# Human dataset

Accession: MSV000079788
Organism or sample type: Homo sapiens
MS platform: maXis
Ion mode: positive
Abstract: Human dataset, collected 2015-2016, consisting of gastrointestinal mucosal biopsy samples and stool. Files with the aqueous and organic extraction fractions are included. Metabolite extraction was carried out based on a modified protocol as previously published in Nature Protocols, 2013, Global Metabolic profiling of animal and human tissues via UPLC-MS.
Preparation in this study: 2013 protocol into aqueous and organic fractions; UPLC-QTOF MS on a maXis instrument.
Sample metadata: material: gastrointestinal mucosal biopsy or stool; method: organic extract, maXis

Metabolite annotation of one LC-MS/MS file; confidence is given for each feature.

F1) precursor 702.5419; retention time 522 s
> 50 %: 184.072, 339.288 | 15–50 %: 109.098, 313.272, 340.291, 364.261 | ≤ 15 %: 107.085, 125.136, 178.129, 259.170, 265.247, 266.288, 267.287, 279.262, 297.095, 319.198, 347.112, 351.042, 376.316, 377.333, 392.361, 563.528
The ion is C39H77NO7P+. (p = 0.99).
Peak assignments: 339.288: C21H39O3+ | 313.272: C19H37O3+ | 259.170: C17H23O2+ | 107.085: C8H11+

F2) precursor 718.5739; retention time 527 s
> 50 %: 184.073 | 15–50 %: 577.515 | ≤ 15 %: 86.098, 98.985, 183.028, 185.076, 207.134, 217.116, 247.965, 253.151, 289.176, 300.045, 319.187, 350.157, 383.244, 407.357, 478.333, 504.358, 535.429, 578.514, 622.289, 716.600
ether phosphatidylcholine; PC O-32:1; C40H80NO7P; [M+H]+.
Peak assignments: 578.514: C36H68NO4+ | 577.515: C37H69O4+ | 98.985: H4O4P+

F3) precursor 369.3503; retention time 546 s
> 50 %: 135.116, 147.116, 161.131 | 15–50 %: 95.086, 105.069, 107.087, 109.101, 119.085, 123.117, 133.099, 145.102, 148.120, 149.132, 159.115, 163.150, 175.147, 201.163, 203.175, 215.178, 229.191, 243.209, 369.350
The ion is C27H45+. Class: Steroids and steroid derivatives. (p = 1.00).
Peak assignments: 369.350: C27H45+ precursor | 243.209: C18H27+ | 215.178: C16H23+ | 201.163: C15H21+ | 175.147: C13H19+ | 161.131: C12H17+ | 159.115: C12H15+ | 149.132: C11H17+ | 147.116: C11H15+ | 135.116: C10H15+ | 123.117: C9H15+ | 119.085: C9H11+ | 109.101: C8H13+ | 105.069: C8H9+ | 95.086: C7H11+

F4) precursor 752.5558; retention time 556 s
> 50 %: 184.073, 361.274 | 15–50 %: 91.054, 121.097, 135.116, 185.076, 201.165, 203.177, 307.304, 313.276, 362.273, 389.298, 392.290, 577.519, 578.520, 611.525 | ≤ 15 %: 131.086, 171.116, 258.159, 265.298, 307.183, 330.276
Tentative composition C43H79NO7P+. (p = 0.79).
Peak assignments: 577.519: C37H69O4+ | 392.290: C20H43NO4P+ | 361.274: C23H37O3+ | 201.165: C15H21+ | 171.116: C13H15+ | 135.116: C10H15+ | 131.086: C10H11+ | 91.054: C7H7+

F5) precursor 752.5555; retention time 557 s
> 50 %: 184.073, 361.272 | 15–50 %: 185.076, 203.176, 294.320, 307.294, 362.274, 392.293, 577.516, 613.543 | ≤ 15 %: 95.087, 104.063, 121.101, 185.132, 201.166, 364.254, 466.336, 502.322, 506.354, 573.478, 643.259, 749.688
The ion is C43H79NO7P+. Class: Glycerophospholipids. (p = 0.97).
Peak assignments: 577.516: C37H69O4+ | 361.272: C23H37O3+ | 185.132: C14H17+ | 121.101: C9H13+

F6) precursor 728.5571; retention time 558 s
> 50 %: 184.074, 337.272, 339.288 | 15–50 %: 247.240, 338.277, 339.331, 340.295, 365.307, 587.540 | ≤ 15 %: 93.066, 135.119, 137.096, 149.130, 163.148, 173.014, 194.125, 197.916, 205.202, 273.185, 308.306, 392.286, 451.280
The ion is C41H79NO7P+. Class: Glycerophospholipids. (p = 0.94).
Peak assignments: 587.540: C39H71O3+ | 451.280: C22H44O7P+ | 339.288: C21H39O3+ | 337.272: C21H37O3+ | 273.185: C18H25O2+ | 247.240: C18H31+ | 163.148: C12H19+ | 137.096: C9H13O+

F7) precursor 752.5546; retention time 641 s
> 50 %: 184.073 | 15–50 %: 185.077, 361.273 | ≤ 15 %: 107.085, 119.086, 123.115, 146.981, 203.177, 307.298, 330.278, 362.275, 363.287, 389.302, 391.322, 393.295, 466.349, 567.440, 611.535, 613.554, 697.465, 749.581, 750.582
The ion is C43H79NO7P+. Class: Glycerophospholipids. (p = 0.98).
Peak assignments: 613.554: C41H73O3+ | 611.535: C41H71O3+ | 391.322: C25H43O3+ | 389.302: C25H41O3+ | 363.287: C23H39O3+ | 361.273: C23H37O3+ | 330.278: C22H36NO+ | 203.177: C15H23+ | 119.086: C9H11+ | 107.085: C8H11+

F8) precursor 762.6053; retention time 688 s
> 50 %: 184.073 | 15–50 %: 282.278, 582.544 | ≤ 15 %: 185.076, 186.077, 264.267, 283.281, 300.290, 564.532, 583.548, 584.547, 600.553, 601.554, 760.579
Tentative: HexCer 36:0;O4 (C42H83NO10, [M+H]+).
Peak assignments: 600.553: C36H74NO5+ | 582.544: C36H72NO4+ | 300.290: C18H38NO2+ | 282.278: C18H36NO+

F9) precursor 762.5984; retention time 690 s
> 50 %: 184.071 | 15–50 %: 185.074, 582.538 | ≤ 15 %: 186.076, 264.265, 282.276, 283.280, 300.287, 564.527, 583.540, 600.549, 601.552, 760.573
Lipid: PC 34:0 (C42H84NO8P, [M+H]+).
Peak assignments: 600.549: C36H75NO3P+ | 300.287: C18H38NO2+ | 282.276: C18H36NO+

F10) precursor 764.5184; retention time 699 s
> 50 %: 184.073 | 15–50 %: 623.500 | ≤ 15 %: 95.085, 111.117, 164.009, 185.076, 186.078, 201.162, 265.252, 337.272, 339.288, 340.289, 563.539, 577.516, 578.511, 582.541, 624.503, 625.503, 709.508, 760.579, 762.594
The ion is C43H75NO8P+. Class: Glycerophospholipids. (p = 0.99).
Peak assignments: 623.500: C41H67O4+ | 577.516: C37H69O4+ | 339.288: C21H39O3+

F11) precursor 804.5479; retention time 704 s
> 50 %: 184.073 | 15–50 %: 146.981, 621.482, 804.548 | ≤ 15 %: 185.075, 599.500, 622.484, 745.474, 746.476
The ion is C44H80NNaO8P+. Class: Glycerophospholipids. (p = 0.98).
Peak assignments: 804.548: C44H80NNaO8P+ precursor | 746.476: C40H70NNaO8P+ (C4H10 lost) | 745.474: C41H71NaO8P+ (C3H9N lost) | 146.981: C2H5NaO4P+

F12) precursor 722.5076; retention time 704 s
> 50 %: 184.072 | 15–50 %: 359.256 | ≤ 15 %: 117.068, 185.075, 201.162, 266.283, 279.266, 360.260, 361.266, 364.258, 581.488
The ion is C41H73NO7P+. Class: Glycerophospholipids. (p = 1.00).
Peak assignments: 364.258: C18H39NO4P+ | 359.256: C23H35O3+ | 279.266: C19H35O+ | 266.283: C18H36N+

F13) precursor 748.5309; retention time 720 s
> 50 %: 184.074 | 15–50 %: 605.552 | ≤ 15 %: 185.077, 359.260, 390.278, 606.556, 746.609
The ion is C43H75NO7P+. Class: Glycerophospholipids. (p = 0.96)

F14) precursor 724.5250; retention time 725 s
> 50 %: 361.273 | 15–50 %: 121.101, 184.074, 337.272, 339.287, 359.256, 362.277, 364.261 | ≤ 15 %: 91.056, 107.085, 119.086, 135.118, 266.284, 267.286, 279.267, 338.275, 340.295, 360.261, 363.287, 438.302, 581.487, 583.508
The ion is C41H75NO7P+. Class: Glycerophospholipids. (p = 0.99).
Peak assignments: 583.508: C39H67O3+ | 363.287: C23H39O3+ | 361.273: C23H37O3+ | 359.256: C23H35O3+ | 339.287: C21H39O3+ | 337.272: C21H37O3+ | 279.267: C19H35O+ | 266.284: C18H36N+ | 135.118: C10H15+ | 121.101: C9H13+ | 119.086: C9H11+ | 107.085: C8H11+

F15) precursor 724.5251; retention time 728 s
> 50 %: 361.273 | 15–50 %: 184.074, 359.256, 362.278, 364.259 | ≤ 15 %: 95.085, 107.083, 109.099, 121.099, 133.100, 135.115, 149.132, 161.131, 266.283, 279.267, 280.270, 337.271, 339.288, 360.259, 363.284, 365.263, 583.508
The ion is C41H75NO7P+. (p = 1.00).
Peak assignments: 583.508: C39H67O3+ | 361.273: C23H37O3+ | 359.256: C23H35O3+ | 339.288: C21H39O3+ | 337.271: C21H37O3+ | 279.267: C19H35O+ | 266.283: C18H36N+ | 161.131: C12H17+ | 149.132: C11H17+ | 135.115: C10H15+ | 133.100: C10H13+ | 121.099: C9H13+ | 95.085: C7H11+
